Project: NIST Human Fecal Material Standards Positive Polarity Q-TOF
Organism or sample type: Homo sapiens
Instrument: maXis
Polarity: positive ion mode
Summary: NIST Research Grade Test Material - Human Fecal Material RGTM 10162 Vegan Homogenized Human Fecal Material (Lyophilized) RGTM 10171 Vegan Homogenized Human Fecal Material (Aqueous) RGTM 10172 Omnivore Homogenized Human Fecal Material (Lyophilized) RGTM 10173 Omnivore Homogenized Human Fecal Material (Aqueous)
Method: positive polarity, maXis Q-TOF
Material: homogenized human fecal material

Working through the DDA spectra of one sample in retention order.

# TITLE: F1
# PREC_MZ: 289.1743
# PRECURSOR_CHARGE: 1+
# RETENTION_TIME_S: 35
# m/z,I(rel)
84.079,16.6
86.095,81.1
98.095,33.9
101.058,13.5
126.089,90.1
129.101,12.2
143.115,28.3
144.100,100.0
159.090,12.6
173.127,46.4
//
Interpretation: Main product ions: 173.127 C8H17N2O2+, 144.100 C7H14NO2+, 143.115 C7H15N2O+, 126.089 C7H12NO+, 98.095 C6H12N+, 86.095 C5H12N+. C13H25N2O5+; most likely C13H24N2O5 as [M+H]+. No structure assigned. Class: Carboxylic acids and derivatives. (p = 0.91)

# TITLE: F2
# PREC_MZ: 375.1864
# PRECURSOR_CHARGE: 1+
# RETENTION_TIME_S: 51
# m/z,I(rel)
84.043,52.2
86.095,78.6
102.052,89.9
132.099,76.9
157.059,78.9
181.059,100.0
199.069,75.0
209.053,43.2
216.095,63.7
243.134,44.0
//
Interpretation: Main product ions: 199.069 C8H11N2O4+, 181.059 C8H9N2O3+, 157.059 C6H9N2O3+, 86.095 C5H12N+. C15H27N4O7+; most likely C15H26N4O7 as [M+H]+. No structure assigned. (p = 0.93).
Candidates for C15H26N4O7 [M+H]+, with the chance of each: Glu-Asn-Leu, CC(C)CC(NC(=O)C(CC(N)=O)NC(=O)C(N)CCC(=O)O)C(=O)O 8% | Asn-Glu-Ile, CCC(C)C(NC(=O)C(CCC(=O)O)NC(=O)C(N)CC(N)=O)C(=O)O 7% | none of these 85%

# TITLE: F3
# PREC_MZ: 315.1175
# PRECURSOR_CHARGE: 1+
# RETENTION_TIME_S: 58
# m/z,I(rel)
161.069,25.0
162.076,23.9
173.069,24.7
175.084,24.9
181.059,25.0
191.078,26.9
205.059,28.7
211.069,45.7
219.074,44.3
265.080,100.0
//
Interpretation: Assigned ions: 265.080 C12H13N2O5+, 219.074 C11H11N2O3+, 211.069 C9H11N2O4+, 205.059 C10H9N2O3+. C13H19N2O7+; most likely C13H18N2O7 as [M+H]+. No structure assigned. Class: Carboxylic acids and derivatives. (p = 0.94)

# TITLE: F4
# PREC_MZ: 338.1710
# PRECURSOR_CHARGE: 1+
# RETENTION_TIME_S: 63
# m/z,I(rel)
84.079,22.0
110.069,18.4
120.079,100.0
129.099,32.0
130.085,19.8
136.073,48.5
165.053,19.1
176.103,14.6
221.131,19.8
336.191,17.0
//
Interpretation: Fragment formulas: 165.053 C9H9O3+, 130.085 C6H12NO2+, 110.069 C5H8N3+, 84.079 C5H10N+. C16H24N3O5+; most likely C16H23N3O5 as [M+H]+. No structure assigned. (p = 0.96)

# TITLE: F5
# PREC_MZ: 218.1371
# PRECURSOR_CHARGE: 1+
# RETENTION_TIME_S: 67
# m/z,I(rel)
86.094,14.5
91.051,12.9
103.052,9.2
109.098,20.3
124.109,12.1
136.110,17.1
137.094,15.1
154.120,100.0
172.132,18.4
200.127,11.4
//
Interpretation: Peaks explained: 172.132 C9H18NO2+, 154.120 C9H16NO+. The ion is C10H20NO4+. Class: Carboxylic acids and derivatives. (p = 1.00)

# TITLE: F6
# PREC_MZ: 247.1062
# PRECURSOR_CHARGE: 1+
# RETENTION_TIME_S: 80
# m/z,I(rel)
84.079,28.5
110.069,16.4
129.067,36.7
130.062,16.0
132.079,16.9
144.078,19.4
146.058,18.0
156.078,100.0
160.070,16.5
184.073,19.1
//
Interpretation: Peaks explained: 184.073 C12H10NO+, 156.078 C11H10N+, 146.058 C9H8NO+, 144.078 C10H10N+, 129.067 C10H9+, 84.079 C5H10N+. C13H15N2O3+; most likely C13H14N2O3 as [M+H]+. No structure assigned. (p = 0.94).
Candidates for C13H14N2O3 [M+H]+, with the chance of each: O=C(O)C1Cc2c([nH]c3ccccc23)C(CO)N1 38% | 3-(2-acetyl-1H-indol-3-yl)-2-aminopropanoic acid, CC(=O)c1[nH]c2ccccc2c1CC(N)C(=O)O 4% | 3-(3-acetylindol-3-yl)-2-aminopropanoic acid, CC(=O)C1(CC(N)C(=O)O)C=Nc2ccccc21 3% | none of these 55%

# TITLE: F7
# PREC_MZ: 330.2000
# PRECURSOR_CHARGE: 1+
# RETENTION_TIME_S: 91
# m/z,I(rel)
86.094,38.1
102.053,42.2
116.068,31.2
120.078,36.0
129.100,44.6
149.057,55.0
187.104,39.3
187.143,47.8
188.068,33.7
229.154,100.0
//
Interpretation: Assigned ions: 229.154 C11H21N2O3+, 187.143 C9H19N2O2+, 149.057 C9H9O2+, 116.068 C5H10NO2+, 102.053 C4H8NO2+, 86.094 C5H12N+. C15H28N3O5+; most likely C15H27N3O5 as [M+H]+. No structure assigned. (p = 0.97)

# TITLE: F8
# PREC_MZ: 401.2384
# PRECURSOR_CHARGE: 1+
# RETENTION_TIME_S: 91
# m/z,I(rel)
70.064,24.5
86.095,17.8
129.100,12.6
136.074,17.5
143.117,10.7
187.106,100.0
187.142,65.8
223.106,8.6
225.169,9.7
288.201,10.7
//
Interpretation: Fragments: 187.142 C9H19N2O2+, 187.106 C8H15N2O3+, 86.095 C5H12N+, 70.064 C4H8N+. C18H33N4O6+; most likely C18H32N4O6 as [M+H]+. No structure assigned. (p = 0.93)

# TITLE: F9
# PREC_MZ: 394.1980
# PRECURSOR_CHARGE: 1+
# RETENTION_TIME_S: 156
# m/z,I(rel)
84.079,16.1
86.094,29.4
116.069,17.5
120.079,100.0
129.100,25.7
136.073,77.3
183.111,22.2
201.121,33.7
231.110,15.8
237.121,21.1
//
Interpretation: Fragments: 237.121 C12H17N2O3+, 201.121 C9H17N2O3+, 183.111 C9H15N2O2+, 136.073 C8H10NO+, 129.100 C6H13N2O+, 116.069 C5H10NO2+. Glu-Val-Phe, CC(C)C(NC(=O)C(N)CCC(=O)O)C(=O)NC(Cc1ccccc1)C(=O)O or a close isomer (C19H27N3O6, [M+H]+). Class: Polypeptides. (p = 0.91).
Candidates for C19H27N3O6 [M+H]+, with the chance of each: Glu-Val-Phe, CC(C)C(NC(=O)C(N)CCC(=O)O)C(=O)NC(Cc1ccccc1)C(=O)O 9% | Glu-Phe-Val, CC(C)C(NC(=O)C(Cc1ccccc1)NC(=O)C(N)CCC(=O)O)C(=O)O 9% | none of these 82%

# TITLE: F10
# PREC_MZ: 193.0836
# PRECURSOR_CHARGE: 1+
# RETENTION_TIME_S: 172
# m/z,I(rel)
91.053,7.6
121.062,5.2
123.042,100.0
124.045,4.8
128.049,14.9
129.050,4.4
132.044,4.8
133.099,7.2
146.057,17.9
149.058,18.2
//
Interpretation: Assigned ions: 149.058 C9H9O2+, 123.042 C7H7O2+, 121.062 C8H9O+, 91.053 C7H7+. The ion is C11H13O3+. (p = 1.00)

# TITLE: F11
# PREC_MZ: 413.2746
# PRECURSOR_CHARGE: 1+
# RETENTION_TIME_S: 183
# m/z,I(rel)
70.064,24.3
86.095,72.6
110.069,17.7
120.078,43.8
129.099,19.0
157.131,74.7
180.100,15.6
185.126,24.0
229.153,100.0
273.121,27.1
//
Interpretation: Main product ions: 229.153 C11H21N2O3+, 157.131 C8H17N2O+. C20H37N4O5+; most likely C20H36N4O5 as [M+H]+. No structure assigned. Class: Polypeptides. (p = 0.96)

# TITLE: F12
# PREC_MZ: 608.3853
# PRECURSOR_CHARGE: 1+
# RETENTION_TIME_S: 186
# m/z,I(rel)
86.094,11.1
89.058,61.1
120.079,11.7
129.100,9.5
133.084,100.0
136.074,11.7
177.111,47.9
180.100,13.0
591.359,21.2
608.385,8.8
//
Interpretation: Fragment formulas: 180.100 C10H14NO2+, 177.111 C8H17O4+, 133.084 C6H13O3+, 89.058 C4H9O2+. The ion is C26H58NO14+. Class: Organooxygen compounds. (p = 0.97)

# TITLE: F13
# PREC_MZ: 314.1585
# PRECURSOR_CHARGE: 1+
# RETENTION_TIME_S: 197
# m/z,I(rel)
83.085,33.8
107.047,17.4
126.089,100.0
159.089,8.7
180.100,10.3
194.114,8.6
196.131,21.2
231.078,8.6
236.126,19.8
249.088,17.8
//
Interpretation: Fragments: 236.126 C13H18NO3+, 196.131 C11H18NO2+, 126.089 C7H12NO+, 83.085 C6H11+. Ion formula probably C15H24NO6+. (p = 0.69)

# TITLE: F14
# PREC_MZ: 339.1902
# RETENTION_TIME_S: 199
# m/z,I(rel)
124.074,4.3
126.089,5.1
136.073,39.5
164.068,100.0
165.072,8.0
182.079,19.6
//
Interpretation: Not annotated.

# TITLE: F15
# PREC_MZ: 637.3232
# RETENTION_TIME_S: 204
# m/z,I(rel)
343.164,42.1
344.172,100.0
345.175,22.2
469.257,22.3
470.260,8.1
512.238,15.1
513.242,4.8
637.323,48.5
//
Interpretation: Not annotated.

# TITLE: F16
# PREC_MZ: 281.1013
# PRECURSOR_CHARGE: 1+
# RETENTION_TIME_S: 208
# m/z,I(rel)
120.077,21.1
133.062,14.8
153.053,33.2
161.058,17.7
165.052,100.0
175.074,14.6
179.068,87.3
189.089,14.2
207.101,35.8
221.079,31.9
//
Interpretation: Assigned ions: 179.068 C10H11O3+, 165.052 C9H9O3+, 153.053 C8H9O3+. The ion is C14H17O6+. (p = 0.93)

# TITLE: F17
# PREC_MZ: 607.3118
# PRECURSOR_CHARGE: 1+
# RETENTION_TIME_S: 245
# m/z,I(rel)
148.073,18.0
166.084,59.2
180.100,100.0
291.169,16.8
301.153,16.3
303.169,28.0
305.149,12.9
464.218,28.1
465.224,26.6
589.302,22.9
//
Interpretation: Fragment formulas: 464.218 C31H30NO3+, 180.100 C10H14NO2+, 166.084 C9H12NO2+. C33H43N4O7+; most likely C33H42N4O7 as [M+H]+. No structure assigned. Class: Tetrapyrroles and derivatives. (p = 0.97)

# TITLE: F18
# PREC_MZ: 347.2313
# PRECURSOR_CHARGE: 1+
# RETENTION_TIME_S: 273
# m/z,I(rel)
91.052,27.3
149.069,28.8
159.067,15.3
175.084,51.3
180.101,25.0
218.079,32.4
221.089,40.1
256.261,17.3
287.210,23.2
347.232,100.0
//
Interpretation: Peaks explained: 221.089 C11H13N2O3+, 175.084 C10H11N2O+. C20H31N2O3+; most likely C20H30N2O3 as [M+H]+. No structure assigned. (p = 0.75)

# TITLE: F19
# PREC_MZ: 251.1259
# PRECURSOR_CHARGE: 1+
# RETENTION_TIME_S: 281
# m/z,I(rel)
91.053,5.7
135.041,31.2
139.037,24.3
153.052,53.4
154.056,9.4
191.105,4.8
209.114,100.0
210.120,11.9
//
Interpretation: The ion is C14H19O4+. Possibly formed in the source. (p = 1.00)

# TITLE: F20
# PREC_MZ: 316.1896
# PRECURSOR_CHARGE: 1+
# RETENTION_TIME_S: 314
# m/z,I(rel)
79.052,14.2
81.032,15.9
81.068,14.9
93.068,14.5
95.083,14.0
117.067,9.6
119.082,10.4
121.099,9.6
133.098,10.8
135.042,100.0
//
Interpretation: Assigned ions: 135.042 C8H7O2+, 93.068 C7H9+, 81.068 C6H9+, 81.032 C5H5O+. The ion is C19H26NO3+. Class: Benzodioxoles. (p = 0.99)

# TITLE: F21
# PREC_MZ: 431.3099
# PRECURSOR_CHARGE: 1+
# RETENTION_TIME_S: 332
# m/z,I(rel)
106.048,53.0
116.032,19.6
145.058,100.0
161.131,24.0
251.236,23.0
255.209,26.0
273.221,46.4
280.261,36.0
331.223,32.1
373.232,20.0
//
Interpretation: Assigned ions: 331.223 C21H31O3+, 280.261 C18H34NO+, 255.209 C19H27+, 161.131 C12H17+, 145.058 C5H9N2O3+, 106.048 C3H8NO3+. C22H43N2O6+; most likely C22H42N2O6 as [M+H]+. No structure assigned. Class: Carboxylic acids and derivatives. (p = 0.94).
Candidates for C22H42N2O6 [M+H]+, with the chance of each: N-3-hydroxy-13-methyl-hexadecanoyl glycyl-serine, CC(C)CCCCCCCCCCCC(O)CC(=O)NCC(=O)NC(CO)C(=O)O 30% | CCCCCCCCCCCCCCC(O)CC(=O)NCC(=O)NC(CO)C(=O)O (in silico) 5% | none of these 65%

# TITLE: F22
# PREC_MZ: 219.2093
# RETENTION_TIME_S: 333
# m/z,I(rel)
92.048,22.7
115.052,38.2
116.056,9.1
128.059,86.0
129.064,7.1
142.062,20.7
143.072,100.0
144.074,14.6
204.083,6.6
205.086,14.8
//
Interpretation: Not annotated.

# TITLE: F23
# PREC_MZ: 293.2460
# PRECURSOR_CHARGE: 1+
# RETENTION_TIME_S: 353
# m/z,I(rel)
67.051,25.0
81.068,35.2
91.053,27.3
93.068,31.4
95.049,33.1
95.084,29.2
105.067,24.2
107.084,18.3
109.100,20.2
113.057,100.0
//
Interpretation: Main product ions: 113.057 C6H9O2+, 95.049 C6H7O+, 81.068 C6H9+. The ion is C19H33O2+. (p = 0.99).
Candidates for C19H32O2 [M+H]+, with the chance of each: 2-methyl-4-tetradec-13-enyl-2H-furan-5-one, C=CCCCCCCCCCCCCC1=CC(C)OC1=O 9% | 1-hydroxynonadeca-2,5,14-trien-4-one, CCCCC=CCCCCCCCC=CC(=O)C=CCO 6% | none of these 85%

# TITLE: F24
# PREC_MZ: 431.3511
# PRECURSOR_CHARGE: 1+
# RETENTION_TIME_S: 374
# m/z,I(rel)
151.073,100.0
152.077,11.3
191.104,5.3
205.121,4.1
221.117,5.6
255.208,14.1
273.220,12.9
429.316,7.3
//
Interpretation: Main product ions: 273.220 C19H29O+, 255.208 C19H27+, 191.104 C12H15O2+, 151.073 C9H11O2+. The ion is C28H47O3+. Class: Prenol lipids. (p = 1.00)

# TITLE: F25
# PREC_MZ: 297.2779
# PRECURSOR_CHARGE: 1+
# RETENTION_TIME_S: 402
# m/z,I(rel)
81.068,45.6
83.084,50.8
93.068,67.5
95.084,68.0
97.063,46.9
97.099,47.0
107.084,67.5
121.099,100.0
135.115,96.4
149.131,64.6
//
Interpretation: Main product ions: 135.115 C10H15+, 121.099 C9H13+, 107.084 C8H11+, 95.084 C7H11+. The ion is C19H37O2+. Class: Fatty Acyls. (p = 1.00)

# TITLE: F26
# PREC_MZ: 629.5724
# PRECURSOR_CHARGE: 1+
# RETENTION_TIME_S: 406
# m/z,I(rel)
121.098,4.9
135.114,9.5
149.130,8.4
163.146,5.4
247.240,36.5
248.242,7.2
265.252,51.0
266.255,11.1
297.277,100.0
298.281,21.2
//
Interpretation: The ion is C38H77O6+. Class: Fatty Acyls. (p = 0.99)
